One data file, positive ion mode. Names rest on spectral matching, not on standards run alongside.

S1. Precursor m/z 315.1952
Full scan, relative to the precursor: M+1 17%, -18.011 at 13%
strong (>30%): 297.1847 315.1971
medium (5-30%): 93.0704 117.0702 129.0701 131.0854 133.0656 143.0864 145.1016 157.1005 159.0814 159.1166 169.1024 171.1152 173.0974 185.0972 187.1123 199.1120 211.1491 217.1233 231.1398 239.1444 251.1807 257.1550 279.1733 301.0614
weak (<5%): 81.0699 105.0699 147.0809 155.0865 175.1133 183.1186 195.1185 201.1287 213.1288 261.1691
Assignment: Ion formula C20H27O3+; adduct and structure open. RT = 803 s Energy setting: 32.
Assigned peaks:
81.0699 = C6H9+
93.0704 = C7H9+
105.0699 = C8H9+
117.0702 = C9H9+ loss of C11H18O3
129.0701 = C10H9+ loss of C10H18O3
131.0854 = C10H11+ loss of C10H16O3
133.0656 = C9H9O+ loss of C11H18O2
143.0864 = C11H11+ loss of C9H16O3
145.1016 = C11H13+ loss of C9H14O3
147.0809 = C10H11O+ loss of C10H16O2
155.0865 = C12H11+ loss of C8H16O3
157.1005 = C12H13+ loss of C8H14O3
159.0814 = C11H11O+ loss of C9H16O2
159.1166 = C12H15+ loss of C8H12O3
187.1123 = C13H15O+ loss of C7H12O2
199.1120 = C14H15O+ loss of C6H12O2
211.1491 = C16H19+ loss of C4H8O3
217.1233 = C14H17O2+ loss of C6H10O
297.1847 = C20H25O2+ loss of H2O
315.1971 = precursor
Ranked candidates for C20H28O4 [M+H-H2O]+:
PGB3 (LMFA03010141), CCC=CCC(O)C=CC1=C(CC=CCCCC(=O)O)C(=O)CC1 (0.15)
something else (0.85)

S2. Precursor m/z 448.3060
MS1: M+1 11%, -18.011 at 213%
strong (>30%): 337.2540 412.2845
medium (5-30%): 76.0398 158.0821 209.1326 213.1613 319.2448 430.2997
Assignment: Level 2: glycocholic acid | C26H43NO6 | [M+H-H2O]+ | C1(O)CC2CC(O)CCC2(C)C2CC(O)C3(C)C(C(C)CCC(=O)NCC(=O)O)CCC3C12. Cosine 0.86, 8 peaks. RT = 803 s Energy setting: 32.
Assigned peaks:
76.0398 = C2H6NO2+
158.0821 = C7H12NO3+ from *C(C)CCC(=O)NCC(=O)O
209.1326 = C16H17+
337.2540 = C24H33O+ loss of C2H9NO4
412.2845 = C26H38NO3+ loss of 2 H2O

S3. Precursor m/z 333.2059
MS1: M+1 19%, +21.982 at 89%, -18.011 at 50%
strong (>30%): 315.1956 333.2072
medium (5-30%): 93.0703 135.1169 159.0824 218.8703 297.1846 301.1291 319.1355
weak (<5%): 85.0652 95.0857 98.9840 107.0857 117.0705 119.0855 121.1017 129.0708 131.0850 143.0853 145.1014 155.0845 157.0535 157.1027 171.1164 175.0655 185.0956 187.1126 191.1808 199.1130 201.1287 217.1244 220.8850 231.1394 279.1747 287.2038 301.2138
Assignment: Ion formula C20H29O4+; adduct and structure open. RT = 804 s Energy setting: 32.
Assigned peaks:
85.0652 = C5H9O+
93.0703 = C7H9+
95.0857 = C7H11+
107.0857 = C8H11+
117.0705 = C9H9+
119.0855 = C9H11+
121.1017 = C9H13+
129.0708 = C10H9+
131.0850 = C10H11+
135.1169 = C10H15+ loss of C10H14O4
143.0853 = C11H11+ loss of C9H18O4
145.1014 = C11H13+ loss of C9H16O4
171.1164 = C13H15+ loss of C7H14O4
185.0956 = C13H13O+ loss of C7H16O3
187.1126 = C13H15O+ loss of C7H14O3
279.1747 = C20H23O+ loss of 3 H2O
297.1846 = C20H25O2+ loss of 2 H2O
315.1956 = C20H27O3+ loss of H2O
333.2072 = precursor

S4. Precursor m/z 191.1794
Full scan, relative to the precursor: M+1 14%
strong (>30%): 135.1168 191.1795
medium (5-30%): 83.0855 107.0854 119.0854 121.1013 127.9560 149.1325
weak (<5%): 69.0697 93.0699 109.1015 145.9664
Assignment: Ion formula C14H23+; adduct and structure open. RT = 804 s Energy setting: 32.
Assigned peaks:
83.0855 = C6H11+ loss of C8H12
107.0854 = C8H11+ loss of C6H12
119.0854 = C9H11+ loss of C5H12
121.1013 = C9H13+ loss of C5H10
135.1168 = C10H15+ loss of C4H8
149.1325 = C11H17+ loss of C3H6
191.1795 = precursor

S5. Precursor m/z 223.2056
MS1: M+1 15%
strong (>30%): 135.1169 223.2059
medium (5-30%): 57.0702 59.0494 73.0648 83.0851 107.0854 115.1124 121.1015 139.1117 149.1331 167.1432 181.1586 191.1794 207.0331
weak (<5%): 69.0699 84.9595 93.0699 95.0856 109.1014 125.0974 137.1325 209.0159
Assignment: Ion formula C15H27O+; adduct and structure open. RT = 804 s Energy setting: 32.
Assigned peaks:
57.0702 = C4H9+ loss of C11H18O
59.0494 = C3H7O+ loss of C12H20
69.0699 = C5H9+ loss of C10H18O
73.0648 = C4H9O+ loss of C11H18
83.0851 = C6H11+ loss of C9H16O
93.0699 = C7H9+ loss of C8H18O
95.0856 = C7H11+ loss of C8H16O
107.0854 = C8H11+ loss of C7H16O
109.1014 = C8H13+ loss of C7H14O
115.1124 = C7H15O+ loss of C8H12
121.1015 = C9H13+ loss of C6H14O
135.1169 = C10H15+ loss of C5H12O
137.1325 = C10H17+ loss of C5H10O
139.1117 = C9H15O+ loss of C6H12
149.1331 = C11H17+ loss of C4H10O
167.1432 = C11H19O+ loss of C4H8
181.1586 = C12H21O+ loss of C3H6
191.1794 = C14H23+ loss of CH4O
223.2059 = precursor

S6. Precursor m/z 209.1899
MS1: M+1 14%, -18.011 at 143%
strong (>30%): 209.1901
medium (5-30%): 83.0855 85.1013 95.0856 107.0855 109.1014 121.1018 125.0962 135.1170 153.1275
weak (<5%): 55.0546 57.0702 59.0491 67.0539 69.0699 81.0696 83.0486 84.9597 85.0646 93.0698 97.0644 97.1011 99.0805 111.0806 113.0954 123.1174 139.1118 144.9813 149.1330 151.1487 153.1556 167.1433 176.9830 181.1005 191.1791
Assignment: Ion formula C14H25O+; adduct and structure open. RT = 804 s Energy setting: 32.
Assigned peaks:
57.0702 = C4H9+ loss of C10H16O
59.0491 = C3H7O+ loss of C11H18
67.0539 = C5H7+ loss of C9H18O
69.0699 = C5H9+ loss of C9H16O
81.0696 = C6H9+ loss of C8H16O
83.0486 = C5H7O+ loss of C9H18
83.0855 = C6H11+ loss of C8H14O
85.0646 = C5H9O+ loss of C9H16
85.1013 = C6H13+ loss of C8H12O
93.0698 = C7H9+ loss of C7H16O
95.0856 = C7H11+ loss of C7H14O
97.0644 = C6H9O+ loss of C8H16
97.1011 = C7H13+ loss of C7H12O
99.0805 = C6H11O+ loss of C8H14
107.0855 = C8H11+ loss of C6H14O
109.1014 = C8H13+ loss of C6H12O
111.0806 = C7H11O+ loss of C7H14
113.0954 = C7H13O+ loss of C7H12
121.1018 = C9H13+ loss of C5H12O
123.1174 = C9H15+ loss of C5H10O
125.0962 = C8H13O+ loss of C6H12
135.1170 = C10H15+ loss of C4H10O
139.1118 = C9H15O+ loss of C5H10
149.1330 = C11H17+ loss of C3H8O
151.1487 = C11H19+ loss of C3H6O
153.1275 = C10H17O+ loss of C4H8
167.1433 = C11H19O+ loss of C3H6
191.1791 = C14H23+ loss of H2O
209.1901 = precursor

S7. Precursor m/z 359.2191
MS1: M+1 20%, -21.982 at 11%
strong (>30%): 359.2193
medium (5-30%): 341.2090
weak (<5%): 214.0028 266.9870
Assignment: Ion formula C20H32NaO4+; adduct and structure open. RT = 806 s Energy setting: 32.
Assigned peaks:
341.2090 = C20H30NaO3+ loss of H2O
359.2193 = precursor

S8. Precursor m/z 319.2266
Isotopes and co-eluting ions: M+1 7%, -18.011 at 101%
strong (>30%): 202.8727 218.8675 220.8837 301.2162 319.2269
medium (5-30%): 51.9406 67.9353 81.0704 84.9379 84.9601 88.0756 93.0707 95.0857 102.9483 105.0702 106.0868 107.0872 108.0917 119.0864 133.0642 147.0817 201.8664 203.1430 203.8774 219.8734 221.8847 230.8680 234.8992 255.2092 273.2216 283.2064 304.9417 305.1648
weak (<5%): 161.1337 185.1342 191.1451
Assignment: Ion formula C20H31O3+; adduct and structure open. RT = 806 s Energy setting: 32.
Assigned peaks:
81.0704 = C6H9+
93.0707 = C7H9+
95.0857 = C7H11+
105.0702 = C8H9+
119.0864 = C9H11+
133.0642 = C9H9O+ loss of C11H22O2
203.1430 = C14H19O+ loss of C6H12O2
273.2216 = C19H29O+ loss of CH2O2
283.2064 = C20H27O+ loss of 2 H2O
301.2162 = C20H29O2+ loss of H2O
319.2269 = precursor
Ranked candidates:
PGB1, CCCCCC(O)C=CC1=C(CCCCCCC(=O)O)C(=O)CC1 as [M+H-H2O]+ (0.46)
alprostadil, CCCCCC(O)C=CC1C(O)CC(=O)C1CCCCCCC(=O)O as [M+H-2H2O]+ (0.12)
CCCCCC(O)C=CC1=C(CCCCCCC(=O)O)CCC1=O as [M+H-H2O]+ (0.10)
CCCCCC1C(=O)C=CC1C=CC(O)CCCCCCC(=O)O as [M+H-H2O]+ (0.04)
CCCCCC1=C(C=CC(O)CCCCCCC(=O)O)C(=O)CC1 as [M+H-H2O]+ (0.03)
something else (0.25)

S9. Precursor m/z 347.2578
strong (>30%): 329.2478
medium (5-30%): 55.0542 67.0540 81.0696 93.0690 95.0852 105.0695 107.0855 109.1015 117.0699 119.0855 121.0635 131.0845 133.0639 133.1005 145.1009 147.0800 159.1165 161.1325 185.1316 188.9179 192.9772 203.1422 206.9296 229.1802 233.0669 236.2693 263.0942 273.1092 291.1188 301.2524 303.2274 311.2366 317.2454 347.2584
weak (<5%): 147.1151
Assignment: Ion formula C22H35O3+; adduct and structure open. RT = 807 s Energy setting: 32.
Assigned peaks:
55.0542 = C4H7+
67.0540 = C5H7+
81.0696 = C6H9+
93.0690 = C7H9+
95.0852 = C7H11+
105.0695 = C8H9+
107.0855 = C8H11+
109.1015 = C8H13+
117.0699 = C9H9+
119.0855 = C9H11+
133.1005 = C10H13+
145.1009 = C11H13+
147.0800 = C10H11O+
159.1165 = C12H15+ loss of C10H20O3
161.1325 = C12H17+ loss of C10H18O3
203.1422 = C14H19O+ loss of C8H16O2
229.1802 = C13H25O3+ loss of C9H10
301.2524 = C21H33O+ loss of CH2O2
311.2366 = C22H31O+ loss of 2 H2O
329.2478 = C22H33O2+ loss of H2O
347.2584 = precursor
Ranked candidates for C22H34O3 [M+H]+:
CCC1(O)CCCC2C3CCC4CC(=O)CCC4(C)C3C(=O)CC21C (0.09)
CC(=O)C1CCC2C3CCC4CC(C)(O)CCC4(C)C3C(=O)CC12C (0.09)
CC(=O)C1CCC2C3CC(C)C4(O)CC(=O)CCC4(C)C3CCC12C (0.06)
something else (0.76)

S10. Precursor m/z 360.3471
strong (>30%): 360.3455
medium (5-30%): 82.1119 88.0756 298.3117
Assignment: Ion formula C21H46NO3+; adduct and structure open. RT = 809 s Energy setting: 32.
Assigned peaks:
88.0756 = C4H10NO+
298.3117 = C19H40NO+ loss of C2H6O2
360.3455 = precursor
Ranked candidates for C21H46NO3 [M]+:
bis(2-hydroxyethyl)-(2-hydroxyhexadecyl)-methylazanium, CCCCCCCCCCCCCCC(O)C[N+](C)(CCO)CCO (0.25)
something else (0.75)

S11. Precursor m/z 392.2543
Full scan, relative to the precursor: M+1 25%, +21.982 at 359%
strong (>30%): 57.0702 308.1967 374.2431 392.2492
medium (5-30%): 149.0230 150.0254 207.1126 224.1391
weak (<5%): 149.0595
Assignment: No confident match or formula. RT = 809 s Energy setting: 32.

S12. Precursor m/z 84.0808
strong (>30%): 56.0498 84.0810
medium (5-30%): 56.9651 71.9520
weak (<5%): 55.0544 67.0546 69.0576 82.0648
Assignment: Ion formula C5H10N+; adduct and structure open. RT = 810 s Energy setting: 32.
Assigned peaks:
55.0544 = C4H7+ loss of CH3N
56.0498 = C3H6N+ loss of C2H4
67.0546 = C5H7+ loss of NH3
84.0810 = precursor
Ranked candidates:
Prolinol, OCC1CCCN1 as [M+H-H2O]+ (0.19)
piperidin-3-ol, OC1CCCNC1 as [M+H-H2O]+ (0.10)
Tetrahydropyridine, C1=CNCCC1 as [M+H]+ (0.05)
something else (0.66)

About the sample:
Source: Homo sapiens
Mass spectrometer: Thermo Q Exactive HF-X Orbitrap
Preparation in this study: Seminal plasma (50 µL) extracted with methanol containing tryptophan-d5, dried, reconstituted in water-methanol; reversed-phase UPLC HSS T3 C18, Q Exactive HF-X Orbitrap.
Sample: clinical group: normal semen quality; birth outcome: Not-live birth; material: seminal plasma; seminal quality: NSQ; chromatography: Reversed phase; Acquity UPLC HSS T3 C18 (100 x 2.1mm, 1.8um)
Dataset: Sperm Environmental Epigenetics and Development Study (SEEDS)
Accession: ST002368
